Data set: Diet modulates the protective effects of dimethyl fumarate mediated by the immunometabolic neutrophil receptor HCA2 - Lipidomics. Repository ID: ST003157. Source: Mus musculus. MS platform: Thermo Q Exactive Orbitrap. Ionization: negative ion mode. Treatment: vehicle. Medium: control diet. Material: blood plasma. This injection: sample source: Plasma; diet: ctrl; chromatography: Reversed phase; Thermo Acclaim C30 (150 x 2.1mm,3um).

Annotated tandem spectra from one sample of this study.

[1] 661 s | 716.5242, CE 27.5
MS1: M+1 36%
[281.2487:100] C18H33O2-
[255.2331:48] C16H31O2-
[91.9781:13]
[91.9718:7]
[140.0135:3]
Assignment: Level 3: PE 16:0_18:1 | C39H76NO8P | [M-H]-.

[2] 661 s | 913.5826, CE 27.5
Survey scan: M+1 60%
[913.5851:100] C49H86O13P- (precursor)
[283.2642:86] C18H35O2-
[241.0118:78] C6H10O8P-
[331.2656:75] C22H35O2-
[91.9734:38]
[419.2559:22]
[152.9974:21] C3H6O5P-
[223.0019:16] C6H8O7P-
[102.9579:15]
[508.4406:13]
Assignment: PI 18:0_22:4, C49H87O13P, [M-H]-; phosphatidylinositol by its class-specific fragments. Chain lengths come from the fragments; sn-positions and double-bond positions are open.

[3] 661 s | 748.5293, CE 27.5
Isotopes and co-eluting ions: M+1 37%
[301.2174:100] C20H29O2-
[329.2481:99] C22H33O2-
[91.9773:74]
[464.3152:33] C23H47NO6P-
[285.2578:32] C21H33-
[257.2285:23] C19H29-
[542.7706:21]
[576.2974:20]
[697.6578:20]
[470.0893:18]
Assignment: C43H75NO7P-; most likely C43H76NO7P as [M-H]-. No structure assigned. Estimated probability 0.99.

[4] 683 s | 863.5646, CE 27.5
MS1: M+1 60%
[281.2487:100] C18H33O2-
[283.2649:99] C18H35O2-
[863.5655:97] C45H84O13P- (precursor)
[241.0126:57] C6H10O8P-
[419.2568:34] C21H40O6P-
[581.3097:32] C27H50O11P-
[91.9763:30]
[327.2342:28]
[152.9973:27] C3H6O5P-
[328.2359:16]
Assignment: Head-group and chain ions give phosphatidylinositol: PI 18:0_18:1, C45H85O13P, [M-H]-. Chain lengths come from the fragments; sn-positions and double-bond positions are open.

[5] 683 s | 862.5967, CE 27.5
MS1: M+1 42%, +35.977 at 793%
[327.2333:100]
[283.2433:57] C21H31-
[91.9772:46]
[492.3460:32]
[474.3339:19]
[484.7485:14]
[198.0381:13]
[279.7719:13]
[327.7166:13]
[134.1488:13]
Assignment: Lipid PC O-40:7 (C48H84NO7P, [M+HCOO]-); chains and positions are not fixed. Estimated probability 0.92.

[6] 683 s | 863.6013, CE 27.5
[283.2651:100] C18H35O2-
[281.2489:97] C18H33O2-
[241.0121:70] C6H10O8P-
[419.2587:34]
[581.3095:22] C27H50O11P-
[91.9730:20]
[152.9969:18] C3H6O5P-
[327.2321:18]
[328.2357:17]
[223.0021:15] C6H8O7P-
Assignment: Lipid PI O-37:1 (C46H89O12P, [M-H]-); chains and positions are not fixed. Estimated probability 0.93.

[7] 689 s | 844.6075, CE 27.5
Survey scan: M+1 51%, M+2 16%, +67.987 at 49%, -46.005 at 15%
[279.2331:100] C18H31O2-
[283.2636:34] C18H35O2-
[91.9724:16]
[91.9784:9]
[692.3625:7]
Assignment: The ion is C46H87NO10P-. Estimated probability 1.00.

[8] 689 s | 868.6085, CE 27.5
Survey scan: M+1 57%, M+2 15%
[303.2330:100] C20H31O2-
[91.9746:81]
[297.2809:48] C19H37O2-
[136.1252:23]
Assignment: C48H87NO10P-; most likely C47H86NO8P as [M+HCOO]-. No structure assigned. Likely class: Glycerophospholipids. Estimated probability 0.96.

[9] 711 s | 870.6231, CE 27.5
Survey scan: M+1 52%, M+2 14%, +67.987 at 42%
[305.2488:100] C20H33O2-
[91.9749:40]
[283.2655:28] C18H35O2-
[424.2488:9]
[785.0519:9]
[192.1335:8]
[813.1193:8]
[378.1726:7]
Assignment: C48H89NO10P-; most likely C47H88NO8P as [M+HCOO]-. No structure assigned. Likely class: Glycerophospholipids. Estimated probability 0.97.

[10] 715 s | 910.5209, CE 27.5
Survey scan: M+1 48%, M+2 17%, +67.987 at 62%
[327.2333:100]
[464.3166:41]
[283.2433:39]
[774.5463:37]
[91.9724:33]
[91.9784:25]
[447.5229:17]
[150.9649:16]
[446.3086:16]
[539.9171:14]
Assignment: Not annotated.

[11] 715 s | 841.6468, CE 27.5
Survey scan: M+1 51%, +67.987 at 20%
[781.6260:100] C45H86N2O6P- (C2H4O2 lost)
[168.0444:49] C4H11NO4P-
[91.9741:44]
[78.9596:21] O3P-
[332.2680:15]
[253.9218:12]
[165.8247:10]
[91.1294:10]
[645.5745:10]
Assignment: The ion is C47H90N2O8P-. Estimated probability 0.90.

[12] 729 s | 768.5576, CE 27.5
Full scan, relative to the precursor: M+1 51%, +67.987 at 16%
[305.2489:100] C20H33O2-
[283.2647:40] C18H35O2-
[91.9759:13]
[255.2353:10] C16H31O2-
[281.2495:10] C18H33O2-
[140.0135:6]
[480.3092:5] C23H47NO7P-
[196.0387:5] C5H11NO5P-
[321.1420:4]
[426.9532:4]
Assignment: Fragments are those of a phosphatidylethanolamine. Mass fits PE 18:0_20:3, C43H80NO8P, as [M-H]-.

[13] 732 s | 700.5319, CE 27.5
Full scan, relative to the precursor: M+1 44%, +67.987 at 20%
[281.2487:100] C18H33O2-
[255.2337:66] C16H31O2-
[91.9784:8]
[436.2821:8] C21H43NO6P-
[281.2784:7]
[91.9729:6]
[462.2960:5]
[278.3341:4]
[266.8195:3]
[57.0306:3]
Assignment: C39H75NO7P-; most likely C39H76NO7P as [M-H]-. No structure assigned. Likely class: Glycerophospholipids. Estimated probability 0.97.

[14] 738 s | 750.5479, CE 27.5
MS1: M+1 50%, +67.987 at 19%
[303.2331:100] C20H31O2-
[464.3135:16] C23H47NO6P-
[91.9758:13]
[259.2422:10] C19H31-
[446.3033:7] C23H45NO5P-
[140.0130:4] C2H7NO4P-
[205.1971:4]
[196.0382:4]
[78.9594:3]
[718.9695:3]
Assignment: C43H77NO7P-; most likely C43H78NO7P as [M-H]-. No structure assigned. Likely class: Glycerophospholipids. Estimated probability 0.98.

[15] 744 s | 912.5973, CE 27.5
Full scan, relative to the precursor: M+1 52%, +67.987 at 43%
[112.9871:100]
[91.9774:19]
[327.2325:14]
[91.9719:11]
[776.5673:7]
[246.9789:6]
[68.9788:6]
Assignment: The ion is C47H88NNaO12P-. Another ion of the same compound would help confirm this. Estimated probability 0.93.

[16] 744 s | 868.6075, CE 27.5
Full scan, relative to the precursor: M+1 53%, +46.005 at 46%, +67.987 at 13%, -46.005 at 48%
[303.2327:100] C20H31O2-
[297.2812:63] C19H37O2-
[91.9746:26]
[495.6884:18]
[316.7086:16]
[292.3513:16]
Assignment: The ion is C48H87NO10P-. Estimated probability 1.00.

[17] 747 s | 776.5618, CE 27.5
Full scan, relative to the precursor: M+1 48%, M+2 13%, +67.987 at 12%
[329.2486:100] C22H33O2-
[91.9762:70]
[327.2321:68]
[303.2330:64] C20H31O2-
[283.2442:49] C21H31-
[466.3293:36] C23H49NO6P-
[59.0136:12] C2H3O2-
[448.3216:12] C23H47NO5P-
[446.3036:9] C23H45NO5P-
[464.3142:9] C23H47NO6P-
Assignment: Lipid PE O-40:6 (C45H80NO7P, [M-H]-); chains and positions are not fixed. Estimated probability 0.91.

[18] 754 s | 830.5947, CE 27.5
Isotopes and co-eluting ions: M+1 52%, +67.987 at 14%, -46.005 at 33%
[279.2332:100] C18H31O2-
[770.6290:67]
[283.2641:29] C18H35O2-
[168.0440:27] C4H11NO4P-
[78.9598:10] O3P-
[91.9778:7]
[91.9717:5]
[281.2505:3]
[280.2205:3]
[670.9454:3]
Assignment: The ion is C45H85NO10P-. Likely class: Glycerophospholipids. Estimated probability 0.98.

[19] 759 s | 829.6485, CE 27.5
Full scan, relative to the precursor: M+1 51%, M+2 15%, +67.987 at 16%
[769.6238:100] C44H86N2O6P- (C2H4O2 lost)
[168.0443:47] C4H11NO4P-
[78.9594:14] O3P-
[91.9761:5]
Assignment: Lipid SM 40:2;O2 (C45H89N2O6P, [M+HCOO]-); chains and positions are not fixed. Estimated probability 0.91.

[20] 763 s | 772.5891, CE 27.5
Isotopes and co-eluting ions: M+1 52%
[281.2490:100] C18H33O2-
[309.2807:45] C20H37O2-
[283.2640:40] C18H35O2-
[255.2331:28] C16H31O2-
[91.9742:20]
[168.0440:9] C4H11NO4P-
[226.1158:6]
[119.0355:6] C4H7O4-
[153.1154:6]
[62.9218:5]
Assignment: C43H83NO8P-; most likely C43H84NO8P as [M-H]-. No structure assigned. Estimated probability 0.95.
